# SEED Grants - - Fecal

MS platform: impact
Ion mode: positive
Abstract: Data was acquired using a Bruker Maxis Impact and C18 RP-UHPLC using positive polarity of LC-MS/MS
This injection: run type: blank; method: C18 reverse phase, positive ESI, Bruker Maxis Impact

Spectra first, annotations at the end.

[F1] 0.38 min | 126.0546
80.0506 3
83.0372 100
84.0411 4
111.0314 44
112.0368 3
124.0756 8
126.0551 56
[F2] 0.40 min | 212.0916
84.9591 4
87.0446 7 C4H7O2+
105.0336 11 C7H5O+
111.0318 12
126.0549 100 C6H8NO2+ (loss of C4H6O2)
127.0570 6
134.0592 5 C8H8NO+ (loss of C2H6O3)
149.0597 5 C9H9O2+ (loss of CH5NO2)
212.0933 5 C10H14NO4+ (precursor)
[F3] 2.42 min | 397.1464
149.0596 6 C9H9O2+
153.0539 6
167.0689 7
185.0422 6 C6H10NaO5+
185.0802 12
215.0240 6
234.0869 31
235.0923 23 C11H16NaO4+
337.1052 9
397.1466 100 C17H26NaO9+ (precursor)
[F4] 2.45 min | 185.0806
95.0127 23 C5H3O2+ (loss of C4H10O2)
110.0356 43
111.0445 39 C6H7O2+ (loss of C3H6O2)
125.0589 94 C7H9O2+ (loss of C2H4O2)
127.0395 56 C6H7O3+ (loss of C3H6O)
139.0389 100 C7H7O3+ (loss of C2H6O)
153.0543 54 C8H9O3+ (loss of CH4O)
154.0630 54
156.9749 26
174.9845 47
[F5] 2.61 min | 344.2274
89.0600 100 C4H9O2+ from *CCOCCO
105.0330 17 C7H5O+
133.0857 73 C6H13O3+ from *CCOCCOCCO
163.0748 15 C10H11O2+
177.1116 19 C8H17O4+ from *CCOCCOCCOCCO
199.0643 6
217.0743 10
243.0517 12
261.0648 16
327.2010 13 C14H31O8+ (loss of NH3)
[F6] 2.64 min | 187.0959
79.0552 26 C6H7+
81.0701 31 C6H9+
93.0702 7 C7H9+ (loss of C2H6O4)
95.0485 7 C6H7O+ (loss of C3H8O3)
95.0854 100 C7H11+ (loss of C2H4O4)
105.0450 16
105.0696 23 C8H9+ (loss of CH6O4)
123.0795 64 C8H11O+ (loss of CH2O2 + H2O)
174.9820 13
180.0419 8
[F7] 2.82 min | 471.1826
181.0474 4 C7H10NaO4+
185.0419 5 C6H10NaO5+
234.0853 27
235.0916 5
259.0785 8
277.1037 4 C13H18NaO5+
283.1519 5
440.1623 3
441.1742 6 C19H30NaO10+ (loss of CH2O)
471.1828 100 C20H32NaO11+ (precursor)
[F8] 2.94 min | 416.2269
99.0443 6 C5H7O2+
102.0912 7 C5H12NO+
115.0380 9 C5H7O3+
123.1164 22 C9H15+
145.0489 9 C6H9O4+
159.0647 28 C7H11O4+
202.1065 33 C9H16NO4+
216.1226 100 C10H18NO4+
217.1257 10
416.2265 20 C20H34NO8+ (precursor)
[F9] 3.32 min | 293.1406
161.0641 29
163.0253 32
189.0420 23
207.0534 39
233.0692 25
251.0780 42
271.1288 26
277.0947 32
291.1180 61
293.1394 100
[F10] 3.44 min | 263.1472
79.0544 13 C6H7+
81.0704 14 C6H9+
83.0853 29 C6H11+
97.1009 69 C7H13+
107.0850 33 C8H11+
125.0953 100 C8H13O+
135.0798 14 C9H11O+
171.1006 24 C9H15O3+ (loss of C3H8O3)
189.1113 26 C9H17O4+ (loss of C3H6O2)
227.1262 18 C12H19O4+ (loss of 2 H2O)
[F11] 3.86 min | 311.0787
92.0494 22 C6H6N+
108.0437 37 C6H6NO+
154.0599 11 C6H8N3O2+
155.0676 8
156.0103 45
156.0757 100 C6H10N3O2+
173.0574 8 C6H9N2O4+
218.0213 8
245.1017 12 C12H13N4O2+ (loss of H2O2S)
311.0786 20 C12H15N4O4S+ (precursor)
[F12] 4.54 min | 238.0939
77.0386 5 C6H5+
95.0488 7 C6H7O+
105.0327 100
106.0363 11
163.0734 21
[F13] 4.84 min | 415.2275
83.0846 21 C6H11+
97.0999 63 C7H13+
107.0844 22 C8H11+
125.0945 100 C8H13O+
135.0786 13
171.0991 32
189.1097 41
227.1247 52
263.0768 13 C10H15O8+
415.2261 29
[F14] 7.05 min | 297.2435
81.0708 28 C6H9+
93.0707 27 C7H9+
95.0863 46 C7H11+
107.0858 27 C8H11+
109.1016 32 C8H13+
135.1164 33 C10H15+
153.1282 71 C10H17O+
169.1590 32 C11H21O+
183.1388 100 C11H19O2+
251.2380 24 C17H31O+ (loss of CH2O2)
[F15] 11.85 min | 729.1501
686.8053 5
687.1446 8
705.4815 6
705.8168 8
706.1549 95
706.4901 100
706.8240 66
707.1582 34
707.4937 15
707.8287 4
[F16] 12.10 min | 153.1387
96.0818 16 C6H10N+ (loss of C3H7N)
98.0847 6
111.0906 14 C6H11N2+ (loss of C3H6)
125.1085 8 C7H13N2+ (loss of C2H4)
137.1043 5
153.1384 100 C9H17N2+ (precursor)

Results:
F1 (126.0546): C6H8NO2+; most likely C6H7NO2 as [M+H]+. No structure assigned.
F2 (212.0916): C10H14NO4+; most likely C10H13NO4 as [M+H]+. No structure assigned.
F3 (397.1464): C17H26NaO9+; most likely C17H26O9 as [M+Na]+. No structure assigned.
Structure candidates for C17H26O9 [M+Na]+, most likely first: Dihydrosyringin, COc1cc(CCCO)cc(OC)c1OC1OC(CO)C(O)C(O)C1O, p=0.18; none of these, p=0.82
F4 (185.0806): Composition C9H13O4+; not identified further. Class: Phenols.
F5 (344.2274): Best structure, with high confidence: heptaethylene glycol, OCCOCCOCCOCCOCCOCCOCCO (C14H30O8, [M+NH4]+). Class: Organooxygen compounds.
Structure candidates for C14H30O8 [M+NH4]+, most likely first: heptaethylene glycol, OCCOCCOCCOCCOCCOCCOCCO, p=0.90; none of these, p=0.10
F6 (187.0959): C9H15O4+; most likely C9H14O4 as [M+H]+. No structure assigned.
F7 (471.1826): C20H32NaO11+; most likely C20H32O11 as [M+Na]+. No structure assigned.
Structure candidates for C20H32O11 [M+Na]+, most likely first: COc1cc(CCCO)cc(OC)c1OC(CO)COC1OC(CO)C(O)C(O)C1O (in silico), p=0.16; COc1cc(OC(CO)COC2OC(CO)C(O)C(O)C2O)c(OC)cc1CCCO, p=0.08; none of these, p=0.76
F8 (416.2269): C20H34NO8+; most likely C20H33NO8 as [M+H]+. No structure assigned.
Structure candidates for C20H33NO8 [M+H]+, most likely first: COC(=O)CCC(=O)OCCN1C(C)(C)CC(OC(=O)CCC(=O)O)CC1(C)C (in silico), p=0.17; none of these, p=0.83
F9 (293.1406): Unassigned.
F10 (263.1472): [M+H]+ of C12H22O6. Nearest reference: MG 9:1;O2; the fit is partial. Compound class: monoacylglycerol.
F11 (311.0787): Composition C12H15N4O4S+; not identified further. Class: Benzene and substituted derivatives.
F12 (238.0939): Best ion formula, uncertain: C9H12N5O3+. Class: Benzene and substituted derivatives.
F13 (415.2275): Composition C21H35O8+; not identified further.
F14 (297.2435): Composition C18H33O3+; not identified further.
F15 (729.1501): Unassigned.
F16 (153.1387): Composition C9H17N2+; not identified further. Class: Azepanes.
